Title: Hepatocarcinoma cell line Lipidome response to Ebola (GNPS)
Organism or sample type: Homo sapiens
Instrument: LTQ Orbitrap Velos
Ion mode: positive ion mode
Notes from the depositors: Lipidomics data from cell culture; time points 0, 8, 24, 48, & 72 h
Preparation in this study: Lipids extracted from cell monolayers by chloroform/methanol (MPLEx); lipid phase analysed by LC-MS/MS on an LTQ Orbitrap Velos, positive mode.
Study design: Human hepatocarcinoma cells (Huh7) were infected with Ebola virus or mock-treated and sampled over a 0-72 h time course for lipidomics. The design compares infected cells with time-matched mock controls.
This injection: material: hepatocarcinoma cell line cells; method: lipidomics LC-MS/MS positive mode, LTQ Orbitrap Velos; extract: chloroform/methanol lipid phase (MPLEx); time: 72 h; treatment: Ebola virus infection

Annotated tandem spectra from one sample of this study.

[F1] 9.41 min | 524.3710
104.107 45 C5H14NO+
125.000 1
184.074 100 C5H15NO4P+
258.110 3
341.306 3
447.288 1
506.361 12 C26H53NO6P+ (H2O lost)
524.372 25 C26H55NO7P+ precursor
Call: [M+H]+ of LPC 18:0, C26H54NO7P (rule-based lipid annotation).

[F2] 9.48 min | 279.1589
109.101 5 C8H13+
123.116 5 C9H15+
137.097 13 C9H13O+
139.112 4 C9H15O+
149.024 100 C8H5O3+
149.133 5 C11H17+
261.147 6
261.185 4
261.222 8
279.157 53 C16H23O4+ precursor
Call: Likely formula C16H22O4 ([M+H]+, ion C16H23O4+). Class: Benzene and substituted derivatives. Estimated probability 0.97.
Candidates for C16H22O4 [M+H]+, with the chance of each: 30% Dibutyl phthalate, CCCCOC(=O)c1ccccc1C(=O)OCCCC; 7% Diisobutyl phthalate, CC(C)COC(=O)c1ccccc1C(=O)OCC(C)C; 6% MEHP, CCCCC(CC)COC(=O)c1ccccc1C(=O)O; 5% Octyl hydrogen phthalate, CCCCCCCCOC(=O)c1ccccc1C(=O)O; 52% other

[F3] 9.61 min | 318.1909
95.085 7 C7H11+
97.065 37 C6H9O+
99.044 100 C5H7O2+
101.060 14 C5H9O2+
111.044 6 C6H7O2+
113.060 10 C6H9O2+
115.075 38 C6H11O2+
123.081 8 C8H11O+
141.092 8 C8H13O2+
157.086 37 C8H13O3+
Call: Likely formula C15H24O6 ([M+NH4]+, ion C15H28NO6+). Estimated probability 0.93.

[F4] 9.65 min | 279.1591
109.101 9 C8H13+
121.101 6 C9H13+
123.081 6 C8H11O+
137.097 13 C9H13O+
149.024 100 C8H5O3+
191.107 7 C12H15O2+ (C4H8O2 lost)
261.148 7
261.186 6
261.221 6
279.158 50 C16H23O4+ precursor
Call: Ion formula C16H23O4+; adduct and structure open. Class: Benzene and substituted derivatives. Estimated probability 1.00.

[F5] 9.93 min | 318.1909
97.065 40 C6H9O+
99.044 100 C5H7O2+
101.060 10 C5H9O2+
111.080 6 C7H11O+
113.060 10 C6H9O2+
115.075 31 C6H11O2+
123.081 7 C8H11O+
141.091 7 C8H13O2+
145.050 6 C6H9O4+
157.086 39 C8H13O3+
Call: Likely formula C15H24O6 ([M+NH4]+, ion C15H28NO6+). Estimated probability 0.92.

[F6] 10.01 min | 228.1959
95.085 31 C7H11+
97.101 15 C7H13+
109.101 33 C8H13+
133.101 13 C10H13+ (C3H13NO2 lost)
151.148 12 C11H19+ (C2H7NO2 lost)
175.148 100 C13H19+ (2 H2O + NH3 lost)
193.159 69 C13H21O+ (H2O + NH3 lost)
210.186 67 C13H24NO+ (H2O lost)
211.170 37 C13H23O2+ (NH3 lost)
228.196 100 C13H26NO2+ precursor
Call: Ion formula C13H26NO2+; adduct and structure open. Class: Fatty Acyls. Estimated probability 1.00.

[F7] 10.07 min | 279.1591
95.086 5 C7H11+
109.101 7 C8H13+
123.080 7 C8H11O+
135.117 6 C10H15+
137.096 17 C9H13O+
149.024 100 C8H5O3+
261.149 7 C16H21O3+ (H2O lost)
261.183 6
261.221 7
279.157 52 C16H23O4+ precursor
Call: Ion formula C16H23O4+; adduct and structure open. Class: Benzene and substituted derivatives. Estimated probability 1.00.

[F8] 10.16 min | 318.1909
95.085 6 C7H11+
97.065 43 C6H9O+
99.044 100 C5H7O2+
101.060 11 C5H9O2+
109.065 5 C7H9O+
113.060 12 C6H9O2+
115.076 33 C6H11O2+
123.080 9 C8H11O+
141.091 7 C8H13O2+
157.086 39 C8H13O3+
Call: Ion formula C15H28NO6+; adduct and structure open. Estimated probability 0.99.

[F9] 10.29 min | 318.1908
97.065 46 C6H9O+
99.044 100 C5H7O2+
101.060 15 C5H9O2+
113.060 9 C6H9O2+
115.075 38 C6H11O2+
123.081 9 C8H11O+
137.097 7 C9H13O+
141.091 9 C8H13O2+
157.086 71 C8H13O3+
318.189 12 C15H28NO6+ precursor
Call: Ion formula C15H28NO6+; adduct and structure open. Estimated probability 0.99.

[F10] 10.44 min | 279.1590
109.101 7 C8H13+
121.102 6 C9H13+
123.080 6 C8H11O+
137.096 16 C9H13O+
149.024 100 C8H5O3+
151.112 7 C10H15O+
191.104 7
221.115 6
261.221 9
279.157 45 C16H23O4+ precursor
Call: Likely formula C16H22O4 ([M+H]+, ion C16H23O4+). Class: Benzene and substituted derivatives. Estimated probability 0.98.
Candidates for C16H22O4 [M+H]+, with the chance of each: 30% Dibutyl phthalate, CCCCOC(=O)c1ccccc1C(=O)OCCCC; 7% Diisobutyl phthalate, CC(C)COC(=O)c1ccccc1C(=O)OCC(C)C; 6% MEHP, CCCCC(CC)COC(=O)c1ccccc1C(=O)O; 5% Octyl hydrogen phthalate, CCCCCCCCOC(=O)c1ccccc1C(=O)O; 52% other

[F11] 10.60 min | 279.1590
109.101 7 C8H13+
111.044 6 C6H7O2+
121.101 6 C9H13+
123.081 8 C8H11O+
137.097 17 C9H13O+
149.024 100 C8H5O3+
191.106 7
261.150 6
261.222 8
279.157 51 C16H23O4+ precursor
Call: Likely formula C16H22O4 ([M+H]+, ion C16H23O4+). Class: Benzene and substituted derivatives. Estimated probability 0.97.
Candidates for C16H22O4 [M+H]+, with the chance of each: 30% Dibutyl phthalate, CCCCOC(=O)c1ccccc1C(=O)OCCCC; 7% Diisobutyl phthalate, CC(C)COC(=O)c1ccccc1C(=O)OCC(C)C; 6% MEHP, CCCCC(CC)COC(=O)c1ccccc1C(=O)O; 5% Octyl hydrogen phthalate, CCCCCCCCOC(=O)c1ccccc1C(=O)O; 52% other

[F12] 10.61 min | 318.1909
95.085 7 C7H11+
97.065 41 C6H9O+
99.044 100 C5H7O2+
101.060 16 C5H9O2+
113.060 8 C6H9O2+
115.075 37 C6H11O2+
123.081 10 C8H11O+
141.091 10 C8H13O2+
157.086 41 C8H13O3+
169.086 7 C9H13O3+
Call: Ion formula C15H28NO6+; adduct and structure open. Estimated probability 0.98.

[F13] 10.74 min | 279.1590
109.101 8 C8H13+
121.101 10 C9H13+
137.096 18 C9H13O+
139.112 7 C9H15O+
149.024 100 C8H5O3+
233.153 6
243.139 8 C16H19O2+ (2 H2O lost)
261.184 6
261.221 5
279.157 46 C16H23O4+ precursor
Call: Likely formula C16H22O4 ([M+H]+, ion C16H23O4+). Estimated probability 1.00.
Candidates for C16H22O4 [M+H]+, with the chance of each: 20% Dibutyl phthalate, CCCCOC(=O)c1ccccc1C(=O)OCCCC; 5% Octyl hydrogen phthalate, CCCCCCCCOC(=O)c1ccccc1C(=O)O; 4% bis(prop-2-ynyl) decanedioate, C#CCOC(=O)CCCCCCCCC(=O)OCC#C; 71% other

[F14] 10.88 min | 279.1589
109.101 5 C8H13+
123.080 7 C8H11O+
137.096 17 C9H13O+
149.024 100 C8H5O3+
151.112 6 C10H15O+
191.106 6 C12H15O2+ (C4H8O2 lost)
261.145 7
261.183 6
261.221 7
279.157 50 C16H23O4+ precursor
Call: Likely formula C16H22O4 ([M+H]+, ion C16H23O4+). Class: Benzene and substituted derivatives. Estimated probability 0.97.
Candidates for C16H22O4 [M+H]+, with the chance of each: 30% Dibutyl phthalate, CCCCOC(=O)c1ccccc1C(=O)OCCCC; 7% Diisobutyl phthalate, CC(C)COC(=O)c1ccccc1C(=O)OCC(C)C; 6% MEHP, CCCCC(CC)COC(=O)c1ccccc1C(=O)O; 5% Octyl hydrogen phthalate, CCCCCCCCOC(=O)c1ccccc1C(=O)O; 52% other

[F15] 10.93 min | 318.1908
95.086 7 C7H11+
97.065 46 C6H9O+
99.044 100 C5H7O2+
101.060 14 C5H9O2+
109.064 6 C7H9O+
113.060 5 C6H9O2+
115.075 32 C6H11O2+
123.081 9 C8H11O+
141.091 8 C8H13O2+
157.086 42 C8H13O3+
Call: Ion formula C15H28NO6+; adduct and structure open. Estimated probability 0.98.

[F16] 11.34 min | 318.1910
95.085 6 C7H11+
97.065 45 C6H9O+
99.044 100 C5H7O2+
101.060 11 C5H9O2+
113.060 9 C6H9O2+
115.076 33 C6H11O2+
123.081 9 C8H11O+
125.060 5 C7H9O2+
141.091 7 C8H13O2+
157.086 45 C8H13O3+
Call: Likely formula C15H24O6 ([M+NH4]+, ion C15H28NO6+). Estimated probability 0.93.

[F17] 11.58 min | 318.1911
95.086 7 C7H11+
97.065 42 C6H9O+
99.044 100 C5H7O2+
101.060 12 C5H9O2+
113.060 9 C6H9O2+
115.076 33 C6H11O2+
123.081 9 C8H11O+
141.091 6 C8H13O2+
145.049 6 C6H9O4+
157.086 42 C8H13O3+
Call: Likely formula C15H24O6 ([M+NH4]+, ion C15H28NO6+). Estimated probability 0.93.

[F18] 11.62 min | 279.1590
109.102 5 C8H13+
121.101 6 C9H13+
123.081 6 C8H11O+
137.096 10 C9H13O+
149.024 100 C8H5O3+
219.138 4 C14H19O2+ (C2H4O2 lost)
261.150 5
261.187 5
261.221 4
279.157 41 C16H23O4+ precursor
Call: Likely formula C16H22O4 ([M+H]+, ion C16H23O4+). Class: Benzene and substituted derivatives. Estimated probability 0.97.
Candidates for C16H22O4 [M+H]+, with the chance of each: 12% Dibutyl phthalate, CCCCOC(=O)c1ccccc1C(=O)OCCCC; 4% Octyl hydrogen phthalate, CCCCCCCCOC(=O)c1ccccc1C(=O)O; 4% Diisobutyl phthalate, CC(C)COC(=O)c1ccccc1C(=O)OCC(C)C; 80% other

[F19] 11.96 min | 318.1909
95.085 6 C7H11+
97.065 36 C6H9O+
99.044 100 C5H7O2+
101.060 11 C5H9O2+
113.060 7 C6H9O2+
115.076 36 C6H11O2+
123.081 10 C8H11O+
141.091 8 C8H13O2+
157.086 39 C8H13O3+
169.086 6 C9H13O3+
Call: Likely formula C15H24O6 ([M+NH4]+, ion C15H28NO6+). Estimated probability 0.93.

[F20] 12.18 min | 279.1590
109.101 5 C8H13+
121.102 4
123.116 4
137.097 10 C9H13O+
139.112 4
149.024 100 C8H5O3+
149.134 4
261.184 5
261.221 5
279.157 38 C16H23O4+ precursor
Call: Likely formula C16H22O4 ([M+H]+, ion C16H23O4+). Class: Benzene and substituted derivatives. Estimated probability 0.97.
Candidates for C16H22O4 [M+H]+, with the chance of each: 12% Dibutyl phthalate, CCCCOC(=O)c1ccccc1C(=O)OCCCC; 4% Octyl hydrogen phthalate, CCCCCCCCOC(=O)c1ccccc1C(=O)O; 4% Diisobutyl phthalate, CC(C)COC(=O)c1ccccc1C(=O)OCC(C)C; 80% other

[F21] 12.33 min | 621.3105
215.144 26 C15H19O+
223.053 39 C11H12O3P+
271.207 45 C19H27O+
279.116 50 C15H20O3P+
335.178 29 C19H28O3P+
433.156 28 C19H31O7P2+
453.125 49 C21H27O7P2+
509.187 100 C25H35O7P2+
510.190 14
621.313 92 C33H51O7P2+ precursor
Call: Likely formula C33H50O7P2 ([M+H]+, ion C33H51O7P2+). Class: Benzene and substituted derivatives. Estimated probability 0.96.
Candidates for C33H50O7P2 [M+H]+, with the chance of each: 30% CC(C)(C)c1ccc(OP2OCC3(CO2)COP(=O)(Oc2ccc(C(C)(C)C)cc2C(C)(C)C)OC3)c(C(C)(C)C)c1; 4% CC(C)(C)c1ccc(OP2(=O)OCC3(CO2)COP(=O)(c2ccc(C(C)(C)C)cc2C(C)(C)C)OC3)c(C(C)(C)C)c1 (in silico); 66% other

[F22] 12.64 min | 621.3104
215.144 24 C15H19O+
223.053 37 C11H12O3P+
271.206 43 C19H27O+
279.115 50 C15H20O3P+
335.178 27 C19H28O3P+
433.155 22 C19H31O7P2+
453.124 48 C21H27O7P2+
509.187 100 C25H35O7P2+
565.249 10 C29H43O7P2+ (C4H8 lost)
621.311 83 C33H51O7P2+ precursor
Call: Likely formula C33H50O7P2 ([M+H]+, ion C33H51O7P2+). Class: Benzene and substituted derivatives. Estimated probability 0.96.
Candidates for C33H50O7P2 [M+H]+, with the chance of each: 30% CC(C)(C)c1ccc(OP2OCC3(CO2)COP(=O)(Oc2ccc(C(C)(C)C)cc2C(C)(C)C)OC3)c(C(C)(C)C)c1; 4% CC(C)(C)c1ccc(OP2(=O)OCC3(CO2)COP(=O)(c2ccc(C(C)(C)C)cc2C(C)(C)C)OC3)c(C(C)(C)C)c1 (in silico); 66% other

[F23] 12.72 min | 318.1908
97.065 43 C6H9O+
99.044 100 C5H7O2+
101.060 14 C5H9O2+
113.060 11 C6H9O2+
115.076 33 C6H11O2+
123.080 8 C8H11O+
141.091 12 C8H13O2+
145.051 7 C6H9O4+
157.086 58 C8H13O3+
318.188 13 C15H28NO6+ precursor
Call: Ion formula C15H28NO6+; adduct and structure open. Estimated probability 0.99.

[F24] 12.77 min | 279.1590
109.101 5 C8H13+
111.079 4
137.096 13 C9H13O+
149.024 100 C8H5O3+
191.105 4
193.160 4
261.149 4
261.186 5
261.223 9
279.158 40 C16H23O4+ precursor
Call: Likely formula C16H22O4 ([M+H]+, ion C16H23O4+). Class: Benzene and substituted derivatives. Estimated probability 0.97.
Candidates for C16H22O4 [M+H]+, with the chance of each: 30% Dibutyl phthalate, CCCCOC(=O)c1ccccc1C(=O)OCCCC; 7% Diisobutyl phthalate, CC(C)COC(=O)c1ccccc1C(=O)OCC(C)C; 6% MEHP, CCCCC(CC)COC(=O)c1ccccc1C(=O)O; 5% Octyl hydrogen phthalate, CCCCCCCCOC(=O)c1ccccc1C(=O)O; 52% other

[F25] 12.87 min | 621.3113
215.144 10 C15H19O+
223.053 13 C11H12O3P+
271.206 19 C19H27O+
279.115 18 C15H20O3P+
335.178 11 C19H28O3P+
377.092 6 C15H23O7P2+
433.155 10 C19H31O7P2+
453.124 16 C21H27O7P2+
509.187 34 C25H35O7P2+
621.312 100 C33H51O7P2+ precursor
Call: Likely formula C33H50O7P2 ([M+H]+, ion C33H51O7P2+). Class: Benzene and substituted derivatives. Estimated probability 0.96.
Candidates for C33H50O7P2 [M+H]+, with the chance of each: 30% CC(C)(C)c1ccc(OP2OCC3(CO2)COP(=O)(Oc2ccc(C(C)(C)C)cc2C(C)(C)C)OC3)c(C(C)(C)C)c1; 4% CC(C)(C)c1ccc(OP2(=O)OCC3(CO2)COP(=O)(c2ccc(C(C)(C)C)cc2C(C)(C)C)OC3)c(C(C)(C)C)c1 (in silico); 66% other

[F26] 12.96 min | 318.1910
97.065 43 C6H9O+
99.044 100 C5H7O2+
101.060 15 C5H9O2+
113.060 10 C6H9O2+
115.075 33 C6H11O2+
123.080 8 C8H11O+
125.060 8 C7H9O2+
141.091 9 C8H13O2+
157.086 39 C8H13O3+
169.086 7 C9H13O3+
Call: Ion formula C15H28NO6+; adduct and structure open. Estimated probability 0.99.

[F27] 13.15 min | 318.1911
97.065 42 C6H9O+
99.044 100 C5H7O2+
101.060 14 C5H9O2+
113.060 8 C6H9O2+
115.076 35 C6H11O2+
123.081 7 C8H11O+
141.091 7 C8H13O2+
145.050 5 C6H9O4+
157.086 44 C8H13O3+
203.092 5 C9H15O5+
Call: Likely formula C15H24O6 ([M+NH4]+, ion C15H28NO6+). Estimated probability 0.93.

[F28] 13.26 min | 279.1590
121.101 7 C9H13+
137.096 14 C9H13O+
139.112 5 C9H15O+
149.024 100 C8H5O3+
151.112 5 C10H15O+
191.104 6
261.147 5
261.186 6
261.222 7
279.157 41 C16H23O4+ precursor
Call: Likely formula C16H22O4 ([M+H]+, ion C16H23O4+). Class: Benzene and substituted derivatives. Estimated probability 0.98.
Candidates for C16H22O4 [M+H]+, with the chance of each: 30% Dibutyl phthalate, CCCCOC(=O)c1ccccc1C(=O)OCCCC; 7% Diisobutyl phthalate, CC(C)COC(=O)c1ccccc1C(=O)OCC(C)C; 6% MEHP, CCCCC(CC)COC(=O)c1ccccc1C(=O)O; 5% Octyl hydrogen phthalate, CCCCCCCCOC(=O)c1ccccc1C(=O)O; 52% other

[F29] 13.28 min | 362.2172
93.070 45 C7H9+
95.086 46 C7H11+
97.065 75 C6H9O+
99.044 100 C5H7O2+
101.060 38 C5H9O2+
109.101 42 C8H13+
113.060 39 C6H9O2+
115.076 36 C6H11O2+
119.086 50 C9H11+
121.101 36 C9H13+
Call: Ion formula probably C17H32NO7+. Estimated probability 0.65.

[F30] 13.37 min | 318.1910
95.085 9 C7H11+
97.065 40 C6H9O+
99.044 100 C5H7O2+
101.060 13 C5H9O2+
113.060 9 C6H9O2+
115.076 36 C6H11O2+
123.081 8 C8H11O+
141.091 9 C8H13O2+
157.086 60 C8H13O3+
318.188 17 C15H28NO6+ precursor
Call: Ion formula C15H28NO6+; adduct and structure open. Estimated probability 0.99.
